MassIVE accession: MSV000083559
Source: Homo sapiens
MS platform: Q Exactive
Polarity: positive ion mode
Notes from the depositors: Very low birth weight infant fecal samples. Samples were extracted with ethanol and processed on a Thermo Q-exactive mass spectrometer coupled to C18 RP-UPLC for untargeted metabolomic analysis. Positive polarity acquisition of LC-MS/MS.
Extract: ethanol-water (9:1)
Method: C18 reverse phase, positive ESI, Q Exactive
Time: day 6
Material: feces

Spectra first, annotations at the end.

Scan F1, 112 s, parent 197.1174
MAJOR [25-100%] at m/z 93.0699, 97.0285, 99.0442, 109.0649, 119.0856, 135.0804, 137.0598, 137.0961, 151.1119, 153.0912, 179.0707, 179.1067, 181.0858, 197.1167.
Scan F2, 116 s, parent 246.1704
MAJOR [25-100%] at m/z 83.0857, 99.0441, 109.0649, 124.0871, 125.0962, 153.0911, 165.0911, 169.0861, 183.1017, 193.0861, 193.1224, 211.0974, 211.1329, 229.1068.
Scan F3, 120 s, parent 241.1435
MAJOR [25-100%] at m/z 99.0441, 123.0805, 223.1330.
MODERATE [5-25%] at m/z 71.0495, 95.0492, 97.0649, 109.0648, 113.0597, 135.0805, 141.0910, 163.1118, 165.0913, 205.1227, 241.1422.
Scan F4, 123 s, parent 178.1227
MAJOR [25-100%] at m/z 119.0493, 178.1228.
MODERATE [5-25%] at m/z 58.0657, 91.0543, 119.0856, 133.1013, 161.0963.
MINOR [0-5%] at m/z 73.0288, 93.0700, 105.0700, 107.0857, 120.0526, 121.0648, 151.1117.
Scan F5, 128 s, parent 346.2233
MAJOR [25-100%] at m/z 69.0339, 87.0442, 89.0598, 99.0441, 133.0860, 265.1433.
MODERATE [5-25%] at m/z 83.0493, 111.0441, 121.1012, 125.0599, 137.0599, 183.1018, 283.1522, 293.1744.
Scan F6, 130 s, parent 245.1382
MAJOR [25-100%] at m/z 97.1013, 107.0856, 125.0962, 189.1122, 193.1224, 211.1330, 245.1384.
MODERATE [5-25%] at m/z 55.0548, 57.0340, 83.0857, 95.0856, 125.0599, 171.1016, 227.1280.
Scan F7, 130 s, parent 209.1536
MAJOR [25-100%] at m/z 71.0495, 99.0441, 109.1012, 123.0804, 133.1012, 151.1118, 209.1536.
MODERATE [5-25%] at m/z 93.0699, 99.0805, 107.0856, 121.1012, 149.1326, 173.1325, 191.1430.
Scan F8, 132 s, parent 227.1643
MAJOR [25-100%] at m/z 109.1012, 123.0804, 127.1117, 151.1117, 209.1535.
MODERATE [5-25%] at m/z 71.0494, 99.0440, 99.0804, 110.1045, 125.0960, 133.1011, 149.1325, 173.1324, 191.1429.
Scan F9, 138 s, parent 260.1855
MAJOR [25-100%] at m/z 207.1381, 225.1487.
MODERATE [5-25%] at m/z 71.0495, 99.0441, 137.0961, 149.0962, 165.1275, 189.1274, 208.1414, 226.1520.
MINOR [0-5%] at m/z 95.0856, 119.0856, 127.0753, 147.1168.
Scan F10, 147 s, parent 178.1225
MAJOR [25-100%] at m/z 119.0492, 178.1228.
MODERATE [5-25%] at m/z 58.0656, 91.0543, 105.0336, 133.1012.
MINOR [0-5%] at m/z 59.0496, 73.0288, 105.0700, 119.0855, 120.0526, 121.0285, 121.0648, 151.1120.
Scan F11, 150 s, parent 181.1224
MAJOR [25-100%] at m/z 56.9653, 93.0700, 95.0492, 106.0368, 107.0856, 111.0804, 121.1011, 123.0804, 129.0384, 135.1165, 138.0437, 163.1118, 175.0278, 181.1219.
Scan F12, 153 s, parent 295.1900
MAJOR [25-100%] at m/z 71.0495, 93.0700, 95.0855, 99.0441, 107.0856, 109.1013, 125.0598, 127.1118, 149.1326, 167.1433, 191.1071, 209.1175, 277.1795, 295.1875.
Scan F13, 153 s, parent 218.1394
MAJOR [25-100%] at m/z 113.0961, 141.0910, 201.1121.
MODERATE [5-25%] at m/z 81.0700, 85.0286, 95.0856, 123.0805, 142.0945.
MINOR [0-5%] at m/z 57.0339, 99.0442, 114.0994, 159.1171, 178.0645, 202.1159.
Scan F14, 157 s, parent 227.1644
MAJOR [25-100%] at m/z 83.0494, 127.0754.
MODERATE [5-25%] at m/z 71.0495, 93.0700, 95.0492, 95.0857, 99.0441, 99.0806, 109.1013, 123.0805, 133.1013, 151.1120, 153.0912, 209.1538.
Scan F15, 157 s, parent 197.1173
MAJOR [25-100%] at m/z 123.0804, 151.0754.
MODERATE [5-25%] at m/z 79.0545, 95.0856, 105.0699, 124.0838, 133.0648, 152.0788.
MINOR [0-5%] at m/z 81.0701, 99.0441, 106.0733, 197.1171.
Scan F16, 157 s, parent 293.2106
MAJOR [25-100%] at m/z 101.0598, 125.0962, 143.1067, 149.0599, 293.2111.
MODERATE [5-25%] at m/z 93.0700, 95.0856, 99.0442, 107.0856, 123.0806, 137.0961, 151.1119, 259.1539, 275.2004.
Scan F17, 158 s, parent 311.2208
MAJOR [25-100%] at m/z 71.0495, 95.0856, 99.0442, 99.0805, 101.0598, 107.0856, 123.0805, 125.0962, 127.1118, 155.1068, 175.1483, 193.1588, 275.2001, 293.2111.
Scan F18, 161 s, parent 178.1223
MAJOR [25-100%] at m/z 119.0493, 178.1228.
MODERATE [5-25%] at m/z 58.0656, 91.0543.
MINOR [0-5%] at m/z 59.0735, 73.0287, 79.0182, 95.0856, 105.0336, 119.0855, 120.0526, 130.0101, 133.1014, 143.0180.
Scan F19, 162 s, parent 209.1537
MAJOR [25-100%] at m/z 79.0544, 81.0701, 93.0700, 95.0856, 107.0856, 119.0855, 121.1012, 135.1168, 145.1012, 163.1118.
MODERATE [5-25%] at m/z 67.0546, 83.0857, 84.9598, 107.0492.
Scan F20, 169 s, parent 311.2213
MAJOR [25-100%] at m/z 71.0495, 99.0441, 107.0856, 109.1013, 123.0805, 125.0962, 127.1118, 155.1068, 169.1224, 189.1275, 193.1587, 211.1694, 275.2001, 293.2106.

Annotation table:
F1 (197.1174): Ion formula C11H17O3+; adduct and structure open.
Annotated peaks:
- 197.1167: C11H17O3+ precursor
- 181.0858: C10H13O3+ (CH4 lost)
- 179.1067: C11H15O2+ (H2O lost)
- 153.0912: C9H13O2+ (C2H4O lost)
- 151.1119: C10H15O+ (CH2O2 lost)
- 137.0961: C9H13O+ (C2H4O2 lost)
- 137.0598: C8H9O2+ (C3H8O lost)
- 135.0804: C9H11O+ (C2H6O2 lost)
- 119.0856: C9H11+ (C2H6O3 lost)
- 109.0649: C7H9O+ (C4H8O2 lost)
- 99.0442: C5H7O2+ (C6H10O lost)
- 97.0285: C5H5O2+ (C6H12O lost)
- 93.0699: C7H9+ (C4H8O3 lost)
F2 (246.1704): Likely formula C12H20O4 ([M+NH4]+, ion C12H24NO4+).
Possible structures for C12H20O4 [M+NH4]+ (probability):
- CC(=O)CCC(=O)CCCCCCC(=O)O (in silico): 0.06
- 3-(5,6-dihydroxyheptyl)-4-methyl-2H-furan-5-one, CC1=C(CCCCC(O)C(C)O)COC1=O: 0.04
- something else: 0.90
Annotated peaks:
- 211.1329: C12H19O3+ (H2O + NH3 lost)
- 193.1224: C12H17O2+ (2 H2O + NH3 lost)
- 183.1017: C10H15O3+ (C2H9NO lost)
- 169.0861: C9H13O3+ (C3H11NO lost)
- 165.0911: C10H13O2+ (C2H11NO2 lost)
- 153.0911: C9H13O2+ (C3H11NO2 lost)
- 125.0962: C8H13O+ (C4H11NO3 lost)
- 109.0649: C7H9O+ (C5H15NO3 lost)
- 99.0441: C5H7O2+ (C7H17NO2 lost)
- 83.0857: C6H11+ (C6H13NO4 lost)
F3 (241.1435): Ion formula C13H21O4+; adduct and structure open.
Annotated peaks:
- 241.1422: C13H21O4+ precursor
- 223.1330: C13H19O3+ (H2O lost)
- 205.1227: C13H17O2+ (2 H2O lost)
- 165.0913: C10H13O2+ (C3H8O2 lost)
- 163.1118: C11H15O+ (C2H6O3 lost)
- 141.0910: C8H13O2+ (C5H8O2 lost)
- 135.0805: C9H11O+ (C4H10O3 lost)
- 123.0805: C8H11O+ (C5H10O3 lost)
- 113.0597: C6H9O2+ (C7H12O2 lost)
- 109.0648: C7H9O+ (C6H12O3 lost)
- 99.0441: C5H7O2+ (C8H14O2 lost)
- 97.0649: C6H9O+ (C7H12O3 lost)
- 95.0492: C6H7O+ (C7H14O3 lost)
- 71.0495: C4H7O+ (C9H14O3 lost)
F4 (178.1227): Ion formula C11H16NO+; adduct and structure open.
Possible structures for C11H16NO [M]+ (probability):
- (3-formylphenyl)methyl-trimethylazanium, C[N+](C)(C)Cc1cccc(C=O)c1: 0.08
- (2-formylphenyl)methyl-trimethylazanium, C[N+](C)(C)Cc1ccccc1C=O: 0.05
- something else: 0.87
Annotated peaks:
- 178.1228: C11H16NO+ precursor
- 161.0963: C11H13O+ (NH3 lost)
- 151.1117: C10H15O+ (HCN lost)
- 133.1013: C10H13+ (CH3NO lost)
- 121.0648: C8H9O+ (C3H7N lost)
- 119.0856: C9H11+ (C2H5NO lost)
- 119.0493: C8H7O+ (C3H9N lost)
- 107.0857: C8H11+ (C3H5NO lost)
- 105.0700: C8H9+ (C3H7NO lost)
- 93.0700: C7H9+ (C4H7NO lost)
- 91.0543: C7H7+ (C4H9NO lost)
- 58.0657: C3H8N+ (C8H8O lost)
F5 (346.2233): Likely formula C17H28O6 ([M+NH4]+, ion C17H32NO6+).
Annotated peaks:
- 293.1744: C17H25O4+ (2 H2O + NH3 lost)
- 265.1433: C15H21O4+ (C2H11NO2 lost)
- 183.1018: C10H15O3+ (C7H17NO3 lost)
- 137.0599: C8H9O2+
- 133.0860: C6H13O3+
- 125.0599: C7H9O2+
- 121.1012: C9H13+
- 111.0441: C6H7O2+
- 99.0441: C5H7O2+
- 89.0598: C4H9O2+
- 87.0442: C4H7O2+
- 83.0493: C5H7O+
- 69.0339: C4H5O+
F6 (245.1382): Ion formula C12H21O5+; adduct and structure open.
Annotated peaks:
- 245.1384: C12H21O5+ precursor
- 227.1280: C12H19O4+ (H2O lost)
- 189.1122: C9H17O4+ (C3H4O lost)
- 171.1016: C9H15O3+ (C3H6O2 lost)
- 125.0962: C8H13O+ (C4H8O4 lost)
- 125.0599: C7H9O2+ (C5H12O3 lost)
- 107.0856: C8H11+ (C4H10O5 lost)
- 97.1013: C7H13+ (C5H8O5 lost)
- 95.0856: C7H11+ (C5H10O5 lost)
- 83.0857: C6H11+ (C6H10O5 lost)
- 57.0340: C3H5O+ (C9H16O4 lost)
- 55.0548: C4H7+ (C8H14O5 lost)
F7 (209.1536): Ion formula C13H21O2+; adduct and structure open.
Annotated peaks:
- 209.1536: C13H21O2+ precursor
- 191.1430: C13H19O+ (H2O lost)
- 173.1325: C13H17+ (2 H2O lost)
- 151.1118: C10H15O+ (C3H6O lost)
- 149.1326: C11H17+ (C2H4O2 lost)
- 133.1012: C10H13+ (C3H8O2 lost)
- 123.0804: C8H11O+ (C5H10O lost)
- 121.1012: C9H13+ (C4H8O2 lost)
- 109.1012: C8H13+ (C5H8O2 lost)
- 107.0856: C8H11+ (C5H10O2 lost)
- 99.0805: C6H11O+ (C7H10O lost)
- 99.0441: C5H7O2+ (C8H14 lost)
- 93.0699: C7H9+ (C6H12O2 lost)
- 71.0495: C4H7O+ (C9H14O lost)
F8 (227.1643): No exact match. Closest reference: 6-[(2Z)-pent-2-en-1-yl]oxan-2-one, CCC=CCC1CCCC(=O)O1 ([M+H]+ 169.1223), shifted by +58.0419 (+C3H6O). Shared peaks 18, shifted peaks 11. That gives C13H22O3 ([M+H]+). The formula is firmer than the structure.
Annotated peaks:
- 209.1535: C13H21O2+ (H2O lost)
- 191.1429: C13H19O+ (2 H2O lost)
- 151.1117: C10H15O+ (C3H8O2 lost)
- 133.1011: C10H13+ (C3H10O3 lost)
- 127.1117: C8H15O+ (C5H8O2 lost)
- 125.0960: C8H13O+ (C5H10O2 lost)
- 123.0804: C8H11O+ (C5H12O2 lost)
- 109.1012: C8H13+ (C5H10O3 lost)
- 99.0440: C5H7O2+ (C8H16O lost)
- 71.0494: C4H7O+ (C9H16O2 lost)
F9 (260.1855): Likely formula C13H22O4 ([M+NH4]+, ion C13H26NO4+).
Annotated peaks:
- 225.1487: C13H21O3+ (H2O + NH3 lost)
- 207.1381: C13H19O2+ (2 H2O + NH3 lost)
- 189.1274: C13H17O+ (H9NO3 lost)
- 165.1275: C11H17O+ (C2H9NO3 lost)
- 149.0962: C10H13O+ (C3H13NO3 lost)
- 137.0961: C9H13O+ (C4H13NO3 lost)
- 99.0441: C5H7O2+ (C8H19NO2 lost)
- 71.0495: C4H7O+ (C9H19NO3 lost)
F10 (178.1225): Ion formula C11H16NO+; adduct and structure open.
Possible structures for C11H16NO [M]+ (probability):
- (2-formylphenyl)methyl-trimethylazanium, C[N+](C)(C)Cc1ccccc1C=O: 0.16
- trimethyl(phenacyl)azanium, C[N+](C)(C)CC(=O)c1ccccc1: 0.09
- (3-formylphenyl)methyl-trimethylazanium, C[N+](C)(C)Cc1cccc(C=O)c1: 0.06
- something else: 0.69
Annotated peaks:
- 178.1228: C11H16NO+ precursor
- 133.1012: C10H13+ (CH3NO lost)
- 119.0855: C9H11+ (C2H5NO lost)
- 119.0492: C8H7O+ (C3H9N lost)
- 105.0700: C8H9+ (C3H7NO lost)
- 105.0336: C7H5O+ (C4H11N lost)
- 91.0543: C7H7+ (C4H9NO lost)
- 59.0496: C3H7O+ (C8H9N lost)
- 58.0656: C3H8N+ (C8H8O lost)
F11 (181.1224): Ion formula C11H17O2+; adduct and structure open.
Annotated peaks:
- 181.1219: C11H17O2+ precursor
- 163.1118: C11H15O+ (H2O lost)
- 135.1165: C10H15+ (CH2O2 lost)
- 123.0804: C8H11O+ (C3H6O lost)
- 121.1011: C9H13+ (C2H4O2 lost)
- 111.0804: C7H11O+ (C4H6O lost)
- 107.0856: C8H11+ (C3H6O2 lost)
- 95.0492: C6H7O+ (C5H10O lost)
- 93.0700: C7H9+ (C4H8O2 lost)
F12 (295.1900): Ion formula C17H27O4+; adduct and structure open.
Annotated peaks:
- 295.1875: C17H27O4+ precursor
- 277.1795: C17H25O3+ (H2O lost)
- 209.1175: C12H17O3+ (C5H10O lost)
- 191.1071: C12H15O2+ (C5H12O2 lost)
- 167.1433: C11H19O+ (C6H8O3 lost)
- 149.1326: C11H17+ (C6H10O4 lost)
- 127.1118: C8H15O+ (C9H12O3 lost)
- 125.0598: C7H9O2+ (C10H18O2 lost)
- 109.1013: C8H13+ (C9H14O4 lost)
- 107.0856: C8H11+ (C9H16O4 lost)
- 99.0441: C5H7O2+ (C12H20O2 lost)
- 95.0855: C7H11+
- 93.0700: C7H9+
- 71.0495: C4H7O+
F13 (218.1394): Likely formula C10H16O4 ([M+NH4]+, ion C10H20NO4+).
Annotated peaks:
- 201.1121: C10H17O4+ (NH3 lost)
- 141.0910: C8H13O2+ (C2H7NO2 lost)
- 123.0805: C8H11O+ (C2H9NO3 lost)
- 113.0961: C7H13O+ (C3H7NO3 lost)
- 99.0442: C5H7O2+ (C5H13NO2 lost)
- 95.0856: C7H11+ (C3H9NO4 lost)
- 85.0286: C4H5O2+ (C6H15NO2 lost)
- 81.0700: C6H9+ (C4H11NO4 lost)
F14 (227.1644): Likely formula C13H22O3 ([M+H]+, ion C13H23O3+).
Annotated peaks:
- 209.1538: C13H21O2+ (H2O lost)
- 153.0912: C9H13O2+ (C4H10O lost)
- 151.1120: C10H15O+ (C3H8O2 lost)
- 133.1013: C10H13+ (C3H10O3 lost)
- 127.0754: C7H11O2+ (C6H12O lost)
- 123.0805: C8H11O+ (C5H12O2 lost)
- 109.1013: C8H13+ (C5H10O3 lost)
- 99.0806: C6H11O+ (C7H12O2 lost)
- 99.0441: C5H7O2+ (C8H16O lost)
- 95.0857: C7H11+ (C6H12O3 lost)
- 95.0492: C6H7O+ (C7H16O2 lost)
- 93.0700: C7H9+ (C6H14O3 lost)
- 83.0494: C5H7O+ (C8H16O2 lost)
- 71.0495: C4H7O+ (C9H16O2 lost)
F15 (197.1173): Ion formula C11H17O3+; adduct and structure open.
Annotated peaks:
- 197.1171: C11H17O3+ precursor
- 151.0754: C9H11O2+ (C2H6O lost)
- 133.0648: C9H9O+ (C2H8O2 lost)
- 123.0804: C8H11O+ (C3H6O2 lost)
- 105.0699: C8H9+ (C3H8O3 lost)
- 95.0856: C7H11+ (C4H6O3 lost)
- 79.0545: C6H7+ (C5H10O3 lost)
F16 (293.2106): Ion formula C18H29O3+; adduct and structure open.
Annotated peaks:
- 293.2111: C18H29O3+ precursor
- 275.2004: C18H27O2+ (H2O lost)
- 151.1119: C10H15O+ (C8H14O2 lost)
- 149.0599: C9H9O2+ (C9H20O lost)
- 143.1067: C8H15O2+ (C10H14O lost)
- 137.0961: C9H13O+ (C9H16O2 lost)
- 125.0962: C8H13O+ (C10H16O2 lost)
- 123.0806: C8H11O+ (C10H18O2 lost)
- 107.0856: C8H11+ (C10H18O3 lost)
- 101.0598: C5H9O2+ (C13H20O lost)
- 99.0442: C5H7O2+ (C13H22O lost)
- 95.0856: C7H11+ (C11H18O3 lost)
- 93.0700: C7H9+
F17 (311.2208): Ion formula C18H31O4+; adduct and structure open.
Annotated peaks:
- 293.2111: C18H29O3+ (H2O lost)
- 275.2001: C18H27O2+ (2 H2O lost)
- 193.1588: C13H21O+ (C5H10O3 lost)
- 175.1483: C13H19+ (C5H12O4 lost)
- 155.1068: C9H15O2+ (C9H16O2 lost)
- 127.1118: C8H15O+ (C10H16O3 lost)
- 125.0962: C8H13O+ (C10H18O3 lost)
- 123.0805: C8H11O+ (C10H20O3 lost)
- 107.0856: C8H11+
- 101.0598: C5H9O2+
- 99.0805: C6H11O+
- 99.0442: C5H7O2+
- 95.0856: C7H11+
- 71.0495: C4H7O+
F18 (178.1223): Ion formula C11H16NO+; adduct and structure open.
Possible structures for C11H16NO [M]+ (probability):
- (2-formylphenyl)methyl-trimethylazanium, C[N+](C)(C)Cc1ccccc1C=O: 0.16
- trimethyl(phenacyl)azanium, C[N+](C)(C)CC(=O)c1ccccc1: 0.09
- (3-formylphenyl)methyl-trimethylazanium, C[N+](C)(C)Cc1cccc(C=O)c1: 0.06
- something else: 0.69
Annotated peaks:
- 178.1228: C11H16NO+ precursor
- 133.1014: C10H13+ (CH3NO lost)
- 119.0855: C9H11+ (C2H5NO lost)
- 119.0493: C8H7O+ (C3H9N lost)
- 95.0856: C7H11+ (C4H5NO lost)
- 91.0543: C7H7+ (C4H9NO lost)
- 58.0656: C3H8N+ (C8H8O lost)
F19 (209.1537): Ion formula C13H21O2+; adduct and structure open.
Annotated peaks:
- 163.1118: C11H15O+ (C2H6O lost)
- 145.1012: C11H13+ (C2H8O2 lost)
- 135.1168: C10H15+ (C3H6O2 lost)
- 121.1012: C9H13+ (C4H8O2 lost)
- 119.0855: C9H11+ (C4H10O2 lost)
- 107.0856: C8H11+ (C5H10O2 lost)
- 107.0492: C7H7O+ (C6H14O lost)
- 95.0856: C7H11+ (C6H10O2 lost)
- 93.0700: C7H9+ (C6H12O2 lost)
- 83.0857: C6H11+ (C7H10O2 lost)
- 81.0701: C6H9+ (C7H12O2 lost)
- 79.0544: C6H7+ (C7H14O2 lost)
- 67.0546: C5H7+ (C8H14O2 lost)
F20 (311.2213): Ion formula C18H31O4+; adduct and structure open.
Annotated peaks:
- 293.2106: C18H29O3+ (H2O lost)
- 275.2001: C18H27O2+ (2 H2O lost)
- 211.1694: C13H23O2+ (C5H8O2 lost)
- 193.1587: C13H21O+ (C5H10O3 lost)
- 169.1224: C10H17O2+ (C8H14O2 lost)
- 155.1068: C9H15O2+ (C9H16O2 lost)
- 127.1118: C8H15O+ (C10H16O3 lost)
- 125.0962: C8H13O+ (C10H18O3 lost)
- 123.0805: C8H11O+ (C10H20O3 lost)
- 109.1013: C8H13+
- 107.0856: C8H11+
- 99.0441: C5H7O2+
- 71.0495: C4H7O+
